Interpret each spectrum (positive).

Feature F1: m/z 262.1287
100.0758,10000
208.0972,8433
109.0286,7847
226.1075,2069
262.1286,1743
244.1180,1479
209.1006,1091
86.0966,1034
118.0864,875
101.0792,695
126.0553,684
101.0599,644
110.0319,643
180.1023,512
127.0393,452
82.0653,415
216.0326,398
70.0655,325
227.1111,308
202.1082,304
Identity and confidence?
Ion C11H20NO6+, likely [M+H]+ of C11H19NO6; structure open. Estimated probability 0.95. RT 1.1 min.
Ranked candidates for C11H19NO6 [M+H]+: CC(O)(CC(=O)O)CC(=O)NCCCCC(=O)O (in silico), p=14% | none of these, p=86%
Fragment ions: 82.0653 C5H8N+ | 86.0966 C5H12N+ | 100.0758 C5H10NO+ | 101.0599 C5H9O2+ | 109.0286 C6H5O2+ | 118.0864 C5H12NO2+ | 126.0553 C6H8NO2+ | 127.0393 C6H7O3+ | 180.1023 C10H14NO2+ loss of CH6O4 | 208.0972 C11H14NO3+ loss of 3 H2O | 226.1075 C11H16NO4+ loss of 2 H2O | 244.1180 C11H18NO5+ loss of H2O | 262.1286 precursor

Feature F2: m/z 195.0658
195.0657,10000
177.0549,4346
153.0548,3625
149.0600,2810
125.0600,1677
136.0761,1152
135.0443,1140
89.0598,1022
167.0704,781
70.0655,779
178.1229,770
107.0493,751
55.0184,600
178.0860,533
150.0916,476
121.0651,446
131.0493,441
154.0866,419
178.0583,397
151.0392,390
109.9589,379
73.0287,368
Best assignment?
Formula only (level 4): C10H10O4, [M+H]+. RT 1.1 min.
Fragment ions: 55.0184 C3H3O+ | 73.0287 C3H5O2+ | 107.0493 C7H7O+ loss of C3H4O3 | 121.0651 C8H9O+ loss of C2H2O3 | 125.0600 C7H9O2+ loss of C3H2O2 | 131.0493 C9H7O+ loss of CH2O2 + H2O | 135.0443 C8H7O2+ loss of C2H4O2 | 149.0600 C9H9O2+ loss of CH2O2 | 151.0392 C8H7O3+ loss of C2H4O | 153.0548 C8H9O3+ loss of C2H2O | 167.0704 C9H11O3+ loss of CO | 177.0549 C10H9O3+ loss of H2O | 195.0657 precursor

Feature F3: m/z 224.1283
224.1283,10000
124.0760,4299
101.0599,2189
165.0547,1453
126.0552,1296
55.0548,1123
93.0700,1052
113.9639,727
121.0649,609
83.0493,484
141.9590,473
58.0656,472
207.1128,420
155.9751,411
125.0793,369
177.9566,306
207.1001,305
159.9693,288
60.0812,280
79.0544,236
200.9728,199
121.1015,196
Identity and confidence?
Composition C12H18NO3+; not identified further. Likely class: Pyridines and derivatives. Estimated probability 0.99. RT 1.2 min.
Fragment ions: 55.0548 C4H7+ | 58.0656 C3H8N+ | 60.0812 C3H10N+ | 79.0544 C6H7+ | 83.0493 C5H7O+ | 93.0700 C7H9+ | 101.0599 C5H9O2+ | 121.0649 C8H9O+ | 121.1015 C9H13+ | 124.0760 C7H10NO+ | 126.0552 C6H8NO2+ loss of C6H10O | 165.0547 C9H9O3+ loss of C3H9N | 224.1283 precursor

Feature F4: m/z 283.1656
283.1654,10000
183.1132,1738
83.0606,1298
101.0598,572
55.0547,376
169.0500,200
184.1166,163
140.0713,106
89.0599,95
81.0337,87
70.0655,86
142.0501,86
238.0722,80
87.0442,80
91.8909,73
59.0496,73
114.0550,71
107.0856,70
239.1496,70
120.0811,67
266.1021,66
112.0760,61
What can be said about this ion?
Composition C14H23N2O4+; not identified further. Another ion of the same compound would help confirm this. Estimated probability 0.93. RT 1.2 min.
Fragment ions: 55.0547 C4H7+ | 59.0496 C3H7O+ | 70.0655 C4H8N+ | 81.0337 C5H5O+ | 83.0606 C4H7N2+ | 87.0442 C4H7O2+ | 101.0598 C5H9O2+ | 107.0856 C8H11+ | 114.0550 C5H8NO2+ | 140.0713 C7H10NO2+ | 142.0501 C6H8NO3+ | 169.0500 C8H9O4+ | 183.1132 C9H15N2O2+ | 283.1654 precursor

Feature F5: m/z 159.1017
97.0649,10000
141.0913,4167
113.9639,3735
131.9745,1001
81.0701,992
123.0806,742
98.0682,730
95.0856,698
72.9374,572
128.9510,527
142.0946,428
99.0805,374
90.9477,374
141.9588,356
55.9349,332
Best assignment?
Ion C8H15O3+, likely [M+H]+ of C8H14O3; structure open. Estimated probability 0.95. RT 1.2 min.
Fragment ions: 81.0701 C6H9+ loss of C2H6O3 | 95.0856 C7H11+ loss of CH2O2 + H2O | 97.0649 C6H9O+ loss of C2H6O2 | 123.0806 C8H11O+ loss of 2 H2O | 141.0913 C8H13O2+ loss of H2O

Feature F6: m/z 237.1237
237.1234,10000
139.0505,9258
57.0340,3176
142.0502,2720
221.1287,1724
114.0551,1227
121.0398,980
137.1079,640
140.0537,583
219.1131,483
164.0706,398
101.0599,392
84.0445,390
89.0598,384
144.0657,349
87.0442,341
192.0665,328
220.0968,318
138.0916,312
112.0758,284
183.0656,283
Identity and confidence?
Ion C12H17N2O3+, likely [M+H]+ of C12H16N2O3; structure open. Estimated probability 0.91. RT 1.2 min.
Ranked candidates for C12H16N2O3 [M+H]+: 2-(hexanoylamino)pyridine-3-carboxylic acid, CCCCCC(=O)Nc1ncccc1C(=O)O, p=31% | 2-(3-methylpentanoylamino)pyridine-3-carboxylic acid, CCC(C)CC(=O)Nc1ncccc1C(=O)O, p=15% | 2-(2,3-dimethylbutanoylamino)pyridine-3-carboxylic acid, CC(C)C(C)C(=O)Nc1ncccc1C(=O)O, p=11% | none of these, p=43%
Fragment ions: 57.0340 C3H5O+ | 84.0445 C4H6NO+ | 101.0599 C5H9O2+ | 114.0551 C5H8NO2+ | 121.0398 C6H5N2O+ | 137.1079 C8H13N2+ | 139.0505 C6H7N2O2+ loss of C6H10O | 142.0502 C6H8NO3+ loss of C6H9N | 164.0706 C9H10NO2+ loss of C3H7NO | 219.1131 C12H15N2O2+ loss of H2O | 237.1234 precursor

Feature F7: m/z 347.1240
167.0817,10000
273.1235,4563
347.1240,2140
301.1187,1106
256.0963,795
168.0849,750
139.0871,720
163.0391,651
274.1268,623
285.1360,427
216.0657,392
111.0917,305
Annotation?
Ion C17H19N2O6+, likely [M+H]+ of C17H18N2O6; structure open. Estimated probability 0.97. RT 1.2 min.
Fragment ions: 139.0871 C7H11N2O+ | 163.0391 C9H7O3+ | 167.0817 C8H11N2O2+ | 256.0963 C15H14NO3+ loss of C2H5NO3 | 273.1235 C15H17N2O3+ loss of C2H2O3 | 301.1187 C16H17N2O4+ loss of CH2O2 | 347.1240 precursor

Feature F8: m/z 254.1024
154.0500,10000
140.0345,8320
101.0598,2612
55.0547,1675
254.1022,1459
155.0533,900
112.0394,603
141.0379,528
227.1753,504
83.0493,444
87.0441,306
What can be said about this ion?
Composition C12H16NO5+; not identified further. Likely class: Pyridines and derivatives. Estimated probability 0.99. RT 1.2 min.
Fragment ions: 55.0547 C4H7+ | 83.0493 C5H7O+ | 101.0598 C5H9O2+ | 112.0394 C5H6NO2+ | 140.0345 C6H6NO3+ | 154.0500 C7H8NO3+ | 254.1022 precursor

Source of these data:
Organism or sample type: Homo sapiens
Mass spectrometer: Q Exactive
Study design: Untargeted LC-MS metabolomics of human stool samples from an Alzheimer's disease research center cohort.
Run details: material: stool
Title: U19 Stanford ADRC Samples
MassIVE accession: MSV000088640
